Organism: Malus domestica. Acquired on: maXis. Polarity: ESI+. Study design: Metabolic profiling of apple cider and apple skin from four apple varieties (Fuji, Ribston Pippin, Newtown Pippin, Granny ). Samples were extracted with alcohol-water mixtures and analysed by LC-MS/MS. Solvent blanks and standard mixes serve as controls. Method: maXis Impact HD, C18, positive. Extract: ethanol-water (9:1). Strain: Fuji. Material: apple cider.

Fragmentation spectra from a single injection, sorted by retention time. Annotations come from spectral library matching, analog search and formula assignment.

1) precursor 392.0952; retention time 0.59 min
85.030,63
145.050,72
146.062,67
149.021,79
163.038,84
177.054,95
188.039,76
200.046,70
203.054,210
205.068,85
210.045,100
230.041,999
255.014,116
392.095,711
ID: C16H19NNaO9+; most likely C16H19NO9 as [M+Na]+. No structure assigned. (p = 0.91).
Possible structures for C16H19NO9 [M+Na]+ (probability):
- O=C(O)CC1(OC2OC(CO)C(O)C(O)C2O)C(=O)Nc2ccccc21: 15%
- something else: 85%
Annotated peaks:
- 149.021: C6H6NaO3+
- 163.038: C9H7O3+
- 177.054: C10H9O3+
- 188.039: C3H10NO8+
- 203.054: C8H11O6+ (loss of C8H8NNaO3)
- 205.068: C6H14NaO6+ (loss of C10H5NO3)
- 230.041: C10H9NNaO4+ (loss of C6H10O5)
- 392.095: C16H19NNaO9+ (precursor)

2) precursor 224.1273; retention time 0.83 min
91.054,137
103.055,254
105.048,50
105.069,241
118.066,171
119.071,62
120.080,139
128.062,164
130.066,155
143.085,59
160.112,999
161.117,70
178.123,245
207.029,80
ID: The ion is C12H18NO3+. Class: Carboxylic acids and derivatives. (p = 1.00).
Annotated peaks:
- 91.054: C7H7+ (loss of C5H11NO3)
- 103.055: C8H7+ (loss of C4H11NO3)
- 105.069: C8H9+ (loss of C4H9NO3)
- 118.066: C8H8N+ (loss of C4H10O3)
- 120.080: C8H10N+ (loss of C4H8O3)
- 128.062: C10H8+•
- 130.066: C9H8N+ (loss of C3H10O3)
- 143.085: C11H11+ (loss of CH7NO3)
- 160.112: C11H14N+ (loss of CH2O2 + H2O)
- 178.123: C11H16NO+ (loss of CH2O2)

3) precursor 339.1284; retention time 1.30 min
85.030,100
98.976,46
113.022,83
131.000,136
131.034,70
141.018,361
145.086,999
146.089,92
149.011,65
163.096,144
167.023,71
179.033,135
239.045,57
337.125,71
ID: C13H23O10+; most likely C13H22O10 as [M+H]+. No structure assigned. (p = 0.91).
Annotated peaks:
- 131.034: C5H7O4+
- 141.018: C6H5O4+ (loss of C7H18O6)
- 145.086: C7H13O3+ (loss of C6H10O7)
- 163.096: C7H15O4+ (loss of C6H8O6)
- 179.033: C9H7O4+ (loss of C4H16O6)

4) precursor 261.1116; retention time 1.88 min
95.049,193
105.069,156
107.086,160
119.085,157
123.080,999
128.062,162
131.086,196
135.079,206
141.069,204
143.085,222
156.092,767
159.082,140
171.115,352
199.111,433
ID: The ion is C15H17O4+. (p = 1.00).
Annotated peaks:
- 95.049: C6H7O+ (loss of C9H10O3)
- 105.069: C8H9+ (loss of C7H8O4)
- 107.086: C8H11+ (loss of C7H6O4)
- 119.085: C9H11+ (loss of C6H6O4)
- 123.080: C8H11O+ (loss of C7H6O3)
- 128.062: C10H8+•
- 131.086: C10H11+ (loss of C5H6O4)
- 135.079: C9H11O+ (loss of C6H6O3)
- 141.069: C11H9+ (loss of C4H8O4)
- 143.085: C11H11+ (loss of C4H6O4)
- 156.092: C12H12+•
- 199.111: C14H15O+ (loss of CH2O3)

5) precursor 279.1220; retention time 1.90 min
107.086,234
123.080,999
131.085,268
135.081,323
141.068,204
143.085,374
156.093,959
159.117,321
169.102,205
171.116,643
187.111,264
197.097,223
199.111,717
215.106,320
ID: C15H19O5+; most likely C15H18O5 as [M+H]+. No structure assigned. (p = 0.90).
Annotated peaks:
- 107.086: C8H11+ (loss of C7H8O5)
- 123.080: C8H11O+ (loss of C7H8O4)
- 131.085: C10H11+ (loss of C5H8O5)
- 135.081: C9H11O+ (loss of C6H8O4)
- 143.085: C11H11+ (loss of C4H8O5)
- 156.093: C12H12+•
- 159.117: C12H15+ (loss of C3H4O5)
- 169.102: C13H13+ (loss of C2H6O5)
- 171.116: C13H15+ (loss of C2H4O5)
- 187.111: C13H15O+ (loss of C2H4O4)
- 199.111: C14H15O+ (loss of CH4O4)
- 215.106: C14H15O2+ (loss of CH2O2 + H2O)

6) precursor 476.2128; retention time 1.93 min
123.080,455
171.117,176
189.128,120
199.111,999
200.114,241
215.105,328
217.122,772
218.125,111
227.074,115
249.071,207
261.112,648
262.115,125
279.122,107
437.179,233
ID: C21H34NO11+; most likely C21H30O11 as [M+NH4]+. No structure assigned. (p = 0.99).
Possible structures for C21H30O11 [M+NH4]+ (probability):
- CC(C=CC1(O)C2(C)CC(OC3OC(CO)C(O)C(O)C3O)CC1(C)C(=O)O2)=CC(=O)O: 20%
- CC1C(OC2OC(CO)C(O)C(O)C2O)CCC2(C)C(O)c3ccoc3C(O)(C(=O)O)C12: 15%
- CC(C=CC1(O)C2(C)CC(OCC3OC(O)C(O)C(O)C3O)CC1(C)C(=O)O2)=CC(=O)O: 14%
- something else: 51%
Annotated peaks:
- 123.080: C8H11O+
- 171.117: C13H15+
- 189.128: C13H17O+
- 199.111: C14H15O+
- 215.105: C14H15O2+
- 217.122: C14H17O2+
- 227.074: C7H15O8+
- 261.112: C15H17O4+
- 279.122: C15H19O5+ (loss of C6H15NO6)

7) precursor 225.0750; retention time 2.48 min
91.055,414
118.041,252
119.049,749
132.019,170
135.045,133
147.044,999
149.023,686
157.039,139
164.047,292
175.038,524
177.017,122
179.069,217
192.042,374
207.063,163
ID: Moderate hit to Sinapic acid, c1(OC)cc(C=CC(=O)O)cc(OC)c1O; C11H12O5 as [M+H]+. The formula is firmer than the structure. Belongs to Phenylpropanoids and polyketides / Cinnamic acids and derivatives.
Annotated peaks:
- 91.055: C7H7+ (loss of C4H6O5)
- 118.041: C8H6O+•
- 119.049: C8H7O+ (loss of C3H6O4)
- 147.044: C9H7O2+ (loss of C2H6O3)
- 149.023: C8H5O3+ (loss of C3H8O2)
- 164.047: C9H8O3+•
- 175.038: C10H7O3+ (loss of CH6O2)
- 192.042: C10H8O4+•

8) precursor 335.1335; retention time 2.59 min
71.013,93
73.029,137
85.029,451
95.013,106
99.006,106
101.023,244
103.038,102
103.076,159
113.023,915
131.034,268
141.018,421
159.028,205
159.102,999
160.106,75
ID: The ion is C14H23O9+. (p = 1.00).
Annotated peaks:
- 71.013: C3H3O2+
- 73.029: C3H5O2+
- 85.029: C4H5O2+
- 95.013: C5H3O2+
- 101.023: C4H5O3+
- 113.023: C5H5O3+
- 131.034: C5H7O4+
- 141.018: C6H5O4+ (loss of C8H18O5)
- 159.028: C6H7O5+ (loss of C8H16O4)
- 159.102: C8H15O3+ (loss of C6H8O6)

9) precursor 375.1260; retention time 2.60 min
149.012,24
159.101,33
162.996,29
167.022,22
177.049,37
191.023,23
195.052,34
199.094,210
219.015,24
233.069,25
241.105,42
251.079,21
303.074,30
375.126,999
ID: C14H24NaO10+; most likely C14H24O10 as [M+Na]+. No structure assigned. (p = 0.95).
Annotated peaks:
- 159.101: C8H15O3+
- 199.094: C8H16NaO4+ (loss of C6H8O6)
- 241.105: C10H18NaO5+ (loss of C4H6O5)
- 375.126: C14H24NaO10+ (precursor)

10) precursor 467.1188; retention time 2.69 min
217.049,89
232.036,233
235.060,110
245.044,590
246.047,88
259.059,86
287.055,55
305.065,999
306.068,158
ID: C21H23O12+; most likely C21H22O12 as [M+H]+. No structure assigned. (p = 0.92).
Annotated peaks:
- 217.049: C12H9O4+
- 232.036: C12H8O5+•
- 235.060: C12H11O5+
- 245.044: C13H9O5+
- 259.059: C14H11O5+
- 287.055: C15H11O6+ (loss of C6H12O6)
- 305.065: C15H13O7+ (loss of C6H10O5)

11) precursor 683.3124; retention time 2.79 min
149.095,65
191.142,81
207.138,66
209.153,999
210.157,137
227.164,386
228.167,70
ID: C30H51O17+; most likely C30H50O17 as [M+H]+. No structure assigned. (p = 0.98).
Annotated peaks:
- 149.095: C10H13O+
- 191.142: C13H19O+
- 207.138: C13H19O2+
- 209.153: C13H21O2+
- 227.164: C13H23O3+

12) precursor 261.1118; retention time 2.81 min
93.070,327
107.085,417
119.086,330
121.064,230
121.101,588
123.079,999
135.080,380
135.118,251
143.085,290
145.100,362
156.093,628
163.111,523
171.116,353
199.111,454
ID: The ion is C15H17O4+. (p = 1.00).
Annotated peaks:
- 93.070: C7H9+ (loss of C8H8O4)
- 107.085: C8H11+ (loss of C7H6O4)
- 119.086: C9H11+ (loss of C6H6O4)
- 121.064: C8H9O+ (loss of C7H8O3)
- 121.101: C9H13+ (loss of C6H4O4)
- 123.079: C8H11O+ (loss of C7H6O3)
- 135.080: C9H11O+ (loss of C6H6O3)
- 143.085: C11H11+ (loss of C4H6O4)
- 145.100: C11H13+ (loss of C4H4O4)
- 156.093: C12H12+•
- 163.111: C11H15O+ (loss of C4H2O3)
- 171.116: C13H15+ (loss of C2H2O4)
- 199.111: C14H15O+ (loss of CH2O3)

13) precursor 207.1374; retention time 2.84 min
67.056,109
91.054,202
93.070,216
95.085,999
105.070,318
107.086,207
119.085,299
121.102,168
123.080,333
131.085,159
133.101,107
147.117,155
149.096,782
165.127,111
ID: The ion is C13H19O2+. (p = 1.00).
Annotated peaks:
- 91.054: C7H7+ (loss of C6H12O2)
- 93.070: C7H9+ (loss of C6H10O2)
- 95.085: C7H11+ (loss of C6H8O2)
- 105.070: C8H9+ (loss of C5H10O2)
- 107.086: C8H11+ (loss of C5H8O2)
- 119.085: C9H11+ (loss of C4H8O2)
- 123.080: C8H11O+ (loss of C5H8O)
- 131.085: C10H11+ (loss of C3H8O2)
- 133.101: C10H13+ (loss of C3H6O2)
- 147.117: C11H15+ (loss of C2H4O2)
- 149.096: C10H13O+ (loss of C3H6O)
- 165.127: C11H17O+ (loss of C2H2O)

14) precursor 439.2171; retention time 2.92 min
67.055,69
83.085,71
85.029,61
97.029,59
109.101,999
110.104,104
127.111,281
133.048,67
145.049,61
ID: C19H35O11+; most likely C19H34O11 as [M+H]+. No structure assigned. Class: Fatty Acyls. (p = 0.73).
Annotated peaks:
- 83.085: C6H11+
- 85.029: C4H5O2+
- 97.029: C5H5O2+
- 109.101: C8H13+
- 127.111: C8H15O+
- 133.048: C5H9O4+
- 145.049: C6H9O4+

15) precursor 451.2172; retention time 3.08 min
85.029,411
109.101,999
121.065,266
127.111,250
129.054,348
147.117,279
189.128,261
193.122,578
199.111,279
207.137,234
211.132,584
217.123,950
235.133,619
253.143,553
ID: C20H35O11+; most likely C20H34O11 as [M+H]+. No structure assigned. (p = 0.95).
Possible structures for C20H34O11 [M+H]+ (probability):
- CC(CC=CCC(C)C(CC(=O)O)OC1OC(CO)C(O)C(O)C1O)C(O)CC(=O)O: 23%
- something else: 77%
Annotated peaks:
- 85.029: C4H5O2+
- 109.101: C8H13+
- 121.065: C8H9O+
- 127.111: C8H15O+
- 129.054: C6H9O3+
- 147.117: C11H15+
- 189.128: C13H17O+
- 193.122: C12H17O2+
- 199.111: C14H15O+
- 207.137: C13H19O2+
- 211.132: C12H19O3+
- 217.123: C14H17O2+
- 235.133: C14H19O3+
- 253.143: C14H21O4+ (loss of C6H14O7)

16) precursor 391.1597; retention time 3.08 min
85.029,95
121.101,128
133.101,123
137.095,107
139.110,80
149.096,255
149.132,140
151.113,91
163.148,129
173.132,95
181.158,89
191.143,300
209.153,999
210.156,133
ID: Formula C17H26O10 ([M+H]+), rings plus double bonds: 5. No structure assigned.
Annotated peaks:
- 85.029: C4H5O2+
- 121.101: C9H13+
- 133.101: C10H13+
- 137.095: C9H13O+
- 149.096: C10H13O+
- 149.132: C11H17+
- 163.148: C12H19+
- 173.132: C13H17+
- 181.158: C12H21O+
- 191.143: C13H19O+
- 209.153: C13H21O2+ (loss of C4H6O8)

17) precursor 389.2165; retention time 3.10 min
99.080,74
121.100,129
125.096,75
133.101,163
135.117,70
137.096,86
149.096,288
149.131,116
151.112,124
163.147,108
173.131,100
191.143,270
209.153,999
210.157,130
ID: C19H33O8+; most likely C19H32O8 as [M+H]+. No structure assigned. (p = 0.98).
Annotated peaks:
- 99.080: C6H11O+
- 121.100: C9H13+
- 125.096: C8H13O+
- 133.101: C10H13+
- 135.117: C10H15+
- 137.096: C9H13O+
- 149.096: C10H13O+
- 149.131: C11H17+
- 151.112: C10H15O+
- 163.147: C12H19+
- 173.131: C13H17+
- 191.143: C13H19O+ (loss of C6H14O7)
- 209.153: C13H21O2+ (loss of C6H12O6)

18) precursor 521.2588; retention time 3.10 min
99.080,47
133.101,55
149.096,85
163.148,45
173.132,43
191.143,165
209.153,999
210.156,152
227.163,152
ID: The ion is C24H41O12+. (p = 1.00).
Annotated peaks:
- 99.080: C6H11O+
- 133.101: C10H13+
- 149.096: C10H13O+
- 163.148: C12H19+
- 173.132: C13H17+
- 191.143: C13H19O+
- 209.153: C13H21O2+
- 227.163: C13H23O3+

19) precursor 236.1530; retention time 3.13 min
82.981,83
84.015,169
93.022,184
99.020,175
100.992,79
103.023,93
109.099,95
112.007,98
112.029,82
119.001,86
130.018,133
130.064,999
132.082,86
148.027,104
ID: Unassigned.

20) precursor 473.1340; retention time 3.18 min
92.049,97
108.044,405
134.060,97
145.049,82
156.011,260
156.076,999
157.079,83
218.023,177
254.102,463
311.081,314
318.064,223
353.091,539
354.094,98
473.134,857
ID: C18H25N4O9S+; most likely C18H24N4O9S as [M+H]+. No structure assigned. Class: Benzene and substituted derivatives. (p = 1.00).
Possible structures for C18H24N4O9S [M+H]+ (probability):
- COc1cc(NS(=O)(=O)c2ccc(NC3OC(CO)C(O)C(O)C3O)cc2)nc(OC)n1 (in silico): 18%
- something else: 82%
Annotated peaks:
- 92.049: C6H6N+
- 108.044: C6H6NO+
- 134.060: C8H8NO+
- 145.049: C6H9O4+
- 156.011: C6H6NO2S+
- 156.076: C6H10N3O2+
- 254.102: C12H16NO5+
- 311.081: C12H15N4O4S+ (loss of C6H10O5)
- 318.064: C12H16NO7S+ (loss of C6H9N3O2)
- 353.091: C14H17N4O5S+ (loss of C4H8O4)
- 473.134: C18H25N4O9S+ (precursor)

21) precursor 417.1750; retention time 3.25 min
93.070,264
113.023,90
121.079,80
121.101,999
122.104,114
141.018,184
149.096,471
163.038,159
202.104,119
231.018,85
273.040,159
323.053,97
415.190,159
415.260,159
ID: The ion is C19H29O10+. (p = 0.97).
Annotated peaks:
- 93.070: C7H9+
- 113.023: C5H5O3+
- 121.101: C9H13+
- 141.018: C6H5O4+
- 149.096: C10H13O+
- 163.038: C9H7O3+

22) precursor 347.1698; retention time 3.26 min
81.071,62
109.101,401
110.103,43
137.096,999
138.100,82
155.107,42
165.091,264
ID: The ion is C16H27O8+. (p = 0.99).
Annotated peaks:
- 109.101: C8H13+
- 137.096: C9H13O+
- 155.107: C9H15O2+ (loss of C7H12O6)
- 165.091: C10H13O2+ (loss of C6H14O6)

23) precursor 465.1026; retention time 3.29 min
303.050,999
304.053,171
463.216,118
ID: The ion is C21H21O12+. Class: Flavonoids. (p = 1.00).
Annotated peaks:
- 303.050: C15H11O7+ (loss of C6H10O5)

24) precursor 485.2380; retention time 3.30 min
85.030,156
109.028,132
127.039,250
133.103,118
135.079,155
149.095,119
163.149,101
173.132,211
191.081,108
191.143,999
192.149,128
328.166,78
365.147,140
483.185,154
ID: The ion is C24H37O10+. This ion alone may not settle the call. (p = 0.94).
Annotated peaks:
- 109.028: C6H5O2+
- 127.039: C6H7O3+
- 173.132: C13H17+
- 191.143: C13H19O+

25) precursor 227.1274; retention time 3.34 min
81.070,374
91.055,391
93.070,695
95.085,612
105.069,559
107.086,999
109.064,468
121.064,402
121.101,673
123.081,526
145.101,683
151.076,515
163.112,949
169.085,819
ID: C12H19O4+; most likely C12H18O4 as [M+H]+. No structure assigned. (p = 0.88).
Annotated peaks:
- 81.070: C6H9+ (loss of C6H10O4)
- 93.070: C7H9+ (loss of C5H10O4)
- 95.085: C7H11+ (loss of C5H8O4)
- 105.069: C8H9+ (loss of C4H10O4)
- 107.086: C8H11+ (loss of C4H8O4)
- 109.064: C7H9O+ (loss of C5H10O3)
- 121.064: C8H9O+ (loss of C4H10O3)
- 121.101: C9H13+ (loss of C3H6O4)
- 123.081: C8H11O+ (loss of C4H8O3)
- 145.101: C11H13+ (loss of CH6O4)
- 151.076: C9H11O2+ (loss of C3H8O2)
- 163.112: C11H15O+ (loss of CH2O2 + H2O)
- 169.085: C9H13O3+ (loss of C3H6O)

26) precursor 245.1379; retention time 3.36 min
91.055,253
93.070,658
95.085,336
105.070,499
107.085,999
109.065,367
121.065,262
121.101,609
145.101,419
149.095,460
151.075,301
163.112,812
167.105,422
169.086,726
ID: C12H21O5+; most likely C12H20O5 as [M+H]+. No structure assigned. (p = 0.94).
Annotated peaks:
- 91.055: C7H7+ (loss of C5H14O5)
- 93.070: C7H9+ (loss of C5H12O5)
- 95.085: C7H11+ (loss of C5H10O5)
- 105.070: C8H9+ (loss of C4H12O5)
- 107.085: C8H11+ (loss of C4H10O5)
- 109.065: C7H9O+ (loss of C5H12O4)
- 121.065: C8H9O+ (loss of C4H12O4)
- 121.101: C9H13+ (loss of C3H8O5)
- 145.101: C11H13+ (loss of CH8O5)
- 149.095: C10H13O+ (loss of C2H8O4)
- 151.075: C9H11O2+ (loss of C3H10O3)
- 163.112: C11H15O+ (loss of CH6O4)
- 167.105: C10H15O2+ (loss of C2H6O3)
- 169.086: C9H13O3+ (loss of C3H8O2)

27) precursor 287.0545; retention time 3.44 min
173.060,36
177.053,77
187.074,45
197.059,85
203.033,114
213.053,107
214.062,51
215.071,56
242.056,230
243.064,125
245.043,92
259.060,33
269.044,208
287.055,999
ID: The ion is C15H11O6+. (p = 1.00).
Annotated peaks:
- 187.074: C12H11O2+ (loss of C3O4)
- 197.059: C13H9O2+ (loss of C2H2O4)
- 203.033: C11H7O4+ (loss of C4H4O2)
- 213.053: C13H9O3+ (loss of C2H2O3)
- 214.062: C13H10O3+•
- 242.056: C14H10O4+•
- 243.064: C14H11O4+ (loss of CO2)
- 245.043: C13H9O5+ (loss of C2H2O)
- 259.060: C14H11O5+ (loss of CO)
- 269.044: C15H9O5+ (loss of H2O)
- 287.055: C15H11O6+ (precursor)

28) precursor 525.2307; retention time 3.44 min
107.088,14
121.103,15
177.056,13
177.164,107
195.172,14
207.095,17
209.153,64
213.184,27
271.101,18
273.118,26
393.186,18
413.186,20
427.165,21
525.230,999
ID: C24H38NaO11+; most likely C24H38O11 as [M+Na]+. No structure assigned. Class: Fatty Acyls. This ion alone may not settle the call. (p = 0.92).
Annotated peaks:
- 177.164: C13H21+
- 209.153: C13H21O2+
- 213.184: C13H25O2+
- 271.101: C9H19O9+
- 273.118: C9H21O9+
- 393.186: C19H30NaO7+ (loss of C5H8O4)
- 525.230: C24H38NaO11+ (precursor)

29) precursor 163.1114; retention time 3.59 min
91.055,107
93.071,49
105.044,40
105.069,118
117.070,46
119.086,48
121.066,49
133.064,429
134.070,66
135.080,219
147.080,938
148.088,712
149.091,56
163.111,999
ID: The ion is C11H15O+. (p = 0.97).
Annotated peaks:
- 93.071: C7H9+ (loss of C4H6O)
- 105.069: C8H9+ (loss of C3H6O)
- 117.070: C9H9+ (loss of C2H6O)
- 119.086: C9H11+ (loss of C2H4O)
- 133.064: C9H9O+ (loss of C2H6)
- 135.080: C9H11O+ (loss of C2H4)
- 147.080: C10H11O+ (loss of CH4)
- 148.088: C10H12O+•
- 163.111: C11H15O+ (precursor)

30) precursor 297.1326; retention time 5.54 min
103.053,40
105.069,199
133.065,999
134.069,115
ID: C15H21O6+; most likely C15H20O6 as [M+H]+. No structure assigned. (p = 0.94).
Annotated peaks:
- 103.053: C8H7+ (loss of C7H14O6)
- 105.069: C8H9+ (loss of C7H12O6)
- 133.065: C9H9O+ (loss of C6H12O5)

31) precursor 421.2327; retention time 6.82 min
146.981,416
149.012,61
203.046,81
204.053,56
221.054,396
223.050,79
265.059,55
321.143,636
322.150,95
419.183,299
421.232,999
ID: C18H39NaO7P+; most likely C18H39O7P as [M+Na]+. No structure assigned. Class: Organic phosphoric acids and derivatives. (p = 0.96).
Possible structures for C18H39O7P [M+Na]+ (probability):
- Tri(butoxyethyl)phosphate, CCCCOCCOP(=O)(OCCOCCCC)OCCOCCCC: 17%
- something else: 83%
Annotated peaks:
- 146.981: C2H5NaO4P+
- 221.054: C6H15NaO5P+
- 321.143: C12H27NaO6P+ (loss of C6H12O)
- 421.232: C18H39NaO7P+ (precursor)
